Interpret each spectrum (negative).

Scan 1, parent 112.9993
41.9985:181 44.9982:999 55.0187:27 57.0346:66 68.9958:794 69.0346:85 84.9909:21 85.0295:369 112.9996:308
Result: Likely formula C3H2N2O3 ([M-H]-, ion C3HN2O3-). Estimated probability 0.97. Retention time: 4.4 min. Energy setting: 30.
Candidates for C3H2N2O3 [M-H]-, with the chance of each: Parabanic acid, O=C1NC(=O)C(=O)N1: 0.35; pyrazolidine-3,4,5-trione, O=C1NNC(=O)C1=O: 0.08; not listed: 0.57

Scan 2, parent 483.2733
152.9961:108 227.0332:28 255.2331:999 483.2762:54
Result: Peaks explained: 255.2331 C16H31O2-, 152.9961 C3H6O5P-. lysophosphatidylglycerol; LPG 16:0; C22H45O9P; [M-H]-. Retention time: 4.4 min. Energy setting: 30.

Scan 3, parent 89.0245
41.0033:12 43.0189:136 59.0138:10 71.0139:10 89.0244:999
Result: Main product ions: 71.0139 C3H3O2-, 59.0138 C2H3O2-, 43.0189 C2H3O-, 41.0033 C2HO-. Composition C3H5O3-; not identified further. May be an in-source fragment. Estimated probability 1.00. Retention time: 4.4 min. Energy setting: 30.

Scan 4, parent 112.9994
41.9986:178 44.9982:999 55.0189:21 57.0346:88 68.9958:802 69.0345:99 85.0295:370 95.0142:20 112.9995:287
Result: Likely formula C3H2N2O3 ([M-H]-, ion C3HN2O3-). Estimated probability 0.97. Retention time: 4.4 min. Energy setting: 30.
Candidates for C3H2N2O3 [M-H]-, with the chance of each: Parabanic acid, O=C1NC(=O)C(=O)N1: 0.35; pyrazolidine-3,4,5-trione, O=C1NNC(=O)C1=O: 0.08; not listed: 0.57

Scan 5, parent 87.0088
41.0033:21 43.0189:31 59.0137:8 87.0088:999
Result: Assigned ions: 59.0137 C2H3O2-, 43.0189 C2H3O-, 41.0033 C2HO-. Composition C3H3O3-; not identified further. Estimated probability 1.00. Retention time: 4.5 min. Energy setting: 30.

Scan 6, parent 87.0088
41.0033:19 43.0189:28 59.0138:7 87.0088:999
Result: Composition C3H3O3-; not identified further. Estimated probability 1.00. Retention time: 4.4 min. Energy setting: 30.

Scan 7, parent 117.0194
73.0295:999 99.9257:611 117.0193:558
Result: Composition C4H5O4-; not identified further. Estimated probability 1.00. Retention time: 4.5 min. Energy setting: 30.

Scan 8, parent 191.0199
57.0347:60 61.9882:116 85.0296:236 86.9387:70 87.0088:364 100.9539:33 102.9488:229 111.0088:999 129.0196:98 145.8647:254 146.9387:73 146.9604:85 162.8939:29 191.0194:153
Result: Composition C6H7O7-; not identified further. Class: Carboxylic acids and derivatives. Estimated probability 1.00. Retention time: 4.4 min. Energy setting: 30.

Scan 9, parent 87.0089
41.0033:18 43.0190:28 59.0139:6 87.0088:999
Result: Composition C3H3O3-; not identified further. Estimated probability 1.00. Retention time: 4.3 min. Energy setting: 30.

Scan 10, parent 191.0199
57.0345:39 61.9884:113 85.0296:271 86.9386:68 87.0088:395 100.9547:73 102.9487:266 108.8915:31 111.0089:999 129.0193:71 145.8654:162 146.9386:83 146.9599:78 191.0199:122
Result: Peaks explained: 129.0193 C5H5O4-, 111.0089 C5H3O3-, 87.0088 C3H3O3-, 85.0296 C4H5O2-, 57.0345 C3H5O-. [M-H]-, C6H8O7, O=C(O)CC(O)(CC(=O)O)C(=O)O, Citric acid [level 2] Isomers are not excluded. Belongs to Carboxylic acids and derivatives. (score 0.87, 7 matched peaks). Retention time: 4.5 min. Energy setting: 30.

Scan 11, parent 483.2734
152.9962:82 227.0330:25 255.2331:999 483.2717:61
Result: Fragments are those of a lysophosphatidylglycerol. Mass fits LPG 16:0, C22H45O9P, as [M-H]-. Retention time: 4.4 min. Energy setting: 30.

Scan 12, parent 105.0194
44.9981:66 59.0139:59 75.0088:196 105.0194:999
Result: Composition C3H5O4-; not identified further. Class: Organooxygen compounds. Estimated probability 1.00. Retention time: 4.3 min. Energy setting: 30.

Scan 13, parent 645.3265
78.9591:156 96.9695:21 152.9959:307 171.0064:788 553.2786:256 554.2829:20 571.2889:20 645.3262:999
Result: Main product ions: 553.2786 C25H46O11P-, 171.0064 C3H8O6P-, 152.9959 C3H6O5P-, 78.9591 O3P-. Best formula C28H55O14P as [M-H]-; not identified further. Retention time: 4.4 min. Energy setting: 30.

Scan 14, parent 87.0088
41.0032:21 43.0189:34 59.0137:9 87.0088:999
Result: Assigned ions: 59.0137 C2H3O2-, 43.0189 C2H3O-, 41.0032 C2HO-. Composition C3H3O3-; not identified further. Estimated probability 1.00. Retention time: 4.4 min. Energy setting: 30.

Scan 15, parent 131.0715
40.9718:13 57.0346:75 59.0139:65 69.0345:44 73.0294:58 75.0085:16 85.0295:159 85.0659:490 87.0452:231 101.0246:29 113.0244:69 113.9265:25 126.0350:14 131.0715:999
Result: Composition C6H11O3-; not identified further. Estimated probability 1.00. Retention time: 4.4 min. Energy setting: 30.

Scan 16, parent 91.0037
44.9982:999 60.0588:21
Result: Composition C2H3O4-; not identified further. Estimated probability 0.98. Retention time: 4.5 min. Energy setting: 30.

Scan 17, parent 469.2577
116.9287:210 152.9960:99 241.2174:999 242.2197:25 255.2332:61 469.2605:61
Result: Level 3: LPG 15:0 | C21H43O9P | [M-H]-. The spectrum gives chain length, not branching or attachment site. Retention time: 4.5 min. Energy setting: 30.

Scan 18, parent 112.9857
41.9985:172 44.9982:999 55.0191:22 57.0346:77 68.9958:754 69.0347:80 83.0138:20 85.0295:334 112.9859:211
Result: Composition C2H2NaO4-; not identified further. Another ion of the same compound would help confirm this. Estimated probability 0.95. Retention time: 4.5 min. Energy setting: 30.

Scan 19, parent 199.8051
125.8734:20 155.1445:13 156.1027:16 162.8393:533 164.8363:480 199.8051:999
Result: No confident match or formula. Retention time: 4.5 min. Energy setting: 30.

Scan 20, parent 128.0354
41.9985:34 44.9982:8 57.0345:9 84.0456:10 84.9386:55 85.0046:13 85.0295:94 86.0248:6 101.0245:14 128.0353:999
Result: Fragments: 101.0245 C4H5O3-, 85.0295 C4H5O2-, 41.9985 CNO-. Composition C5H6NO3-; not identified further. Estimated probability 0.98. Retention time: 4.5 min. Energy setting: 30.

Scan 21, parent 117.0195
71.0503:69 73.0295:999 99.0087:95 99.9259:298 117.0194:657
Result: Peaks explained: 99.0087 C4H3O3-, 73.0295 C3H5O2-. Composition C4H5O4-; not identified further. Estimated probability 1.00. Retention time: 4.3 min. Energy setting: 30.

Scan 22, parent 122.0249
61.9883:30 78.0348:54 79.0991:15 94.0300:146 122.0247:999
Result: Composition C6H4NO2-; not identified further. Class: Pyridines and derivatives. Estimated probability 1.00. Retention time: 4.3 min. Energy setting: 30.

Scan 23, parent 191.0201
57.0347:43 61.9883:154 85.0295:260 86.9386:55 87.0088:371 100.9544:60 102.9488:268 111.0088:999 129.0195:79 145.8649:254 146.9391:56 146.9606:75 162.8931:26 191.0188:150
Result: C6H8O7, seen as [M-H]-. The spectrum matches Citric acid, O=C(O)CC(O)(CC(=O)O)C(=O)O (MSI level 2). Stereochemistry is not determined. Compound class: Organic acids and derivatives / Carboxylic acids and derivatives. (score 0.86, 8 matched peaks). Retention time: 4.3 min. Energy setting: 30.

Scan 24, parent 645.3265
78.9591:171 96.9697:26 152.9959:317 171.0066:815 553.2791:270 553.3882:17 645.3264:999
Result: Formula only (level 4): C28H55O14P, [M-H]-. Retention time: 4.5 min. Energy setting: 30.

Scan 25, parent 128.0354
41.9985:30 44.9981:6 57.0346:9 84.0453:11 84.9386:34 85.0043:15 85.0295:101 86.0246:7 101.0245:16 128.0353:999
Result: Composition C5H6NO3-; not identified further. Estimated probability 0.98. Retention time: 4.4 min. Energy setting: 30.

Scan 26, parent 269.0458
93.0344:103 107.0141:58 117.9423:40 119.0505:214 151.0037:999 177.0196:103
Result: Composition C15H9O5-; not identified further. Estimated probability 0.99. Retention time: 4.4 min. Energy setting: 30.

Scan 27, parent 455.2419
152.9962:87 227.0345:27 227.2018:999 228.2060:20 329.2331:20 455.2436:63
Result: Assigned ions: 227.2018 C14H27O2-, 152.9962 C3H6O5P-. [M-H]- of LPG 14:0, C20H41O9P (rule-based lipid annotation). The spectrum gives chain length, not branching or attachment site. Retention time: 4.5 min. Energy setting: 30.

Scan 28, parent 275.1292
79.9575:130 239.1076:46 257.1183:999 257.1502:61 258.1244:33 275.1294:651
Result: Likely formula C16H20O4 ([M-H]-, ion C16H19O4-). Estimated probability 0.78. Retention time: 4.3 min. Energy setting: 30.

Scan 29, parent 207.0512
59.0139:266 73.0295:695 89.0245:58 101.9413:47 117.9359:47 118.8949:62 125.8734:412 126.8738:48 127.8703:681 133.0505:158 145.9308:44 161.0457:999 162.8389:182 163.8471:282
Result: Assigned ions: 161.0457 C6H9O5-, 133.0505 C5H9O4-, 73.0295 C3H5O2-, 59.0139 C2H3O2-. Composition C7H11O7-; not identified further. Estimated probability 0.99. Retention time: 4.5 min. Energy setting: 30.

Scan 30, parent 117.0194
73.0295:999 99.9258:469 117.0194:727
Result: Composition C4H5O4-; not identified further. Estimated probability 1.00. Retention time: 4.4 min. Energy setting: 30.

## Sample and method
Source: Lacticaseibacillus casei
MS platform: Thermo Orbitrap Exploris 120
Sample: treatment: hydrogen peroxide oxidative stress; medium: MRS; genotype: wild type; time: 2 hours; dose: 1.5 mM; material: bacterial cells; method: negative ion mode, reversed phase
Dataset: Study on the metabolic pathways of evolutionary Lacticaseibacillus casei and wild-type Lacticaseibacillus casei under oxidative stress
